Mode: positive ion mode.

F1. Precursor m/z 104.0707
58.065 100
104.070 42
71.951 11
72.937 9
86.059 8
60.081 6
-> Ion C4H10NO2+, likely [M+H]+ of C4H9NO2; structure open. Retention 542 s.
Peak assignments: m/z 104.070 C4H10NO2+ (precursor); m/z 86.059 C4H8NO+ (loss of H2O); m/z 60.081 C3H10N+ (loss of CO2); m/z 58.065 C3H8N+ (loss of CH2O2)

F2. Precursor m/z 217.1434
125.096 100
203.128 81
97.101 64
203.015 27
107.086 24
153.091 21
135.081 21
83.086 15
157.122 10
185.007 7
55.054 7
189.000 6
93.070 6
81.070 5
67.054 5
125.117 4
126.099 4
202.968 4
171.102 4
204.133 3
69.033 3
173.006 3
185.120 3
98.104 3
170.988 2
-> Ion C11H21O4+, likely [M+H]+ of C11H20O4; structure open. Class: Fatty Acyls. Retention 543 s.
Chance of each structure for C11H20O4 [M+H]+: Dimethyl azelate, COC(=O)CCCCCCCC(=O)OC (51%); 10-Methoxy-10-oxodecanoic acid, COC(=O)CCCCCCCCC(=O)O (4%); other (45%)
Peak assignments: m/z 203.128 C10H19O4+ (loss of CH2); m/z 157.122 C9H17O2+ (loss of C2H4O2); m/z 153.091 C9H13O2+ (loss of C2H8O2); m/z 135.081 C9H11O+ (loss of C2H10O3); m/z 125.096 C8H13O+ (loss of C3H8O3); m/z 107.086 C8H11+ (loss of C3H10O4); m/z 97.101 C7H13+ (loss of C4H8O4); m/z 93.070 C7H9+ (loss of C4H12O4); m/z 83.086 C6H11+ (loss of C5H10O4); m/z 81.070 C6H9+ (loss of C5H12O4); m/z 67.054 C5H7+ (loss of C6H14O4); m/z 55.054 C4H7+ (loss of C7H14O4)

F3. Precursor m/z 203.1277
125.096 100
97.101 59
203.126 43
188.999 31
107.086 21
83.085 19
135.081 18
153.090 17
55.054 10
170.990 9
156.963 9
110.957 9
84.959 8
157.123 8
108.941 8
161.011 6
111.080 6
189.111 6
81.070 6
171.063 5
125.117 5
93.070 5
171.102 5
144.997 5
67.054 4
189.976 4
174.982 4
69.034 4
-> The ion is C10H19O4+. May be an in-source fragment. Retention 543 s.
Peak assignments: m/z 203.126 C10H19O4+ (precursor); m/z 189.111 C9H17O4+ (loss of CH2); m/z 171.102 C9H15O3+ (loss of CH4O); m/z 157.123 C9H17O2+ (loss of CH2O2); m/z 153.090 C9H13O2+ (loss of CH6O2); m/z 135.081 C9H11O+ (loss of CH8O3); m/z 125.096 C8H13O+ (loss of C2H6O3); m/z 111.080 C7H11O+ (loss of C3H8O3); m/z 107.086 C8H11+ (loss of C2H8O4); m/z 97.101 C7H13+ (loss of C3H6O4); m/z 93.070 C7H9+ (loss of C3H10O4); m/z 83.085 C6H11+ (loss of C4H8O4); m/z 81.070 C6H9+ (loss of C4H10O4); m/z 67.054 C5H7+ (loss of C5H12O4); m/z 55.054 C4H7+ (loss of C6H12O4)

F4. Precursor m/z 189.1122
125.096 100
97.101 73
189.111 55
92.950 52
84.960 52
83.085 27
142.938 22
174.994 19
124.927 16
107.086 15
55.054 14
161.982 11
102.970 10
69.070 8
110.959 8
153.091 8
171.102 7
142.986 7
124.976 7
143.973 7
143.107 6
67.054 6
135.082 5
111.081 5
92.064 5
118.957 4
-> Ion C9H17O4+, likely [M+H]+ of C9H16O4; structure open. Retention 543 s.
Chance of each structure for C9H16O4 [M+H]+: Azelaic acid, O=C(O)CCCCCCCC(=O)O (23%); other (77%)
Peak assignments: m/z 189.111 C9H17O4+ (precursor); m/z 153.091 C9H13O2+ (loss of 2 H2O); m/z 143.107 C8H15O2+ (loss of CH2O2); m/z 125.096 C8H13O+ (loss of CH2O2 + H2O); m/z 111.081 C7H11O+ (loss of C2H6O3); m/z 107.086 C8H11+ (loss of CH6O4); m/z 97.101 C7H13+ (loss of C2H4O4); m/z 83.085 C6H11+ (loss of C3H6O4); m/z 69.070 C5H9+ (loss of C4H8O4); m/z 67.054 C5H7+ (loss of C4H10O4); m/z 55.054 C4H7+ (loss of C5H10O4)

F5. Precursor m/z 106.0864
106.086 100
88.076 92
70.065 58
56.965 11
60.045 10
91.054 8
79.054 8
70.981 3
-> [M+H]+ of C4H11NO2: Diethanolamine, OCCNCCO. Class: Organonitrogen compounds. Retention 545 s.
Chance of each structure for C4H11NO2 [M+H]+: Diethanolamine, OCCNCCO (91%); other (9%)
Peak assignments: m/z 106.086 C4H12NO2+ (precursor); m/z 88.076 C4H10NO+ (loss of H2O); m/z 70.065 C4H8N+ (loss of 2 H2O); m/z 60.045 C2H6NO+ (loss of C2H6O)

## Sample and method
Organism or sample type: Mus musculus
MS platform: Q Exactive HF
This injection: material: pancreatic islets
Dataset: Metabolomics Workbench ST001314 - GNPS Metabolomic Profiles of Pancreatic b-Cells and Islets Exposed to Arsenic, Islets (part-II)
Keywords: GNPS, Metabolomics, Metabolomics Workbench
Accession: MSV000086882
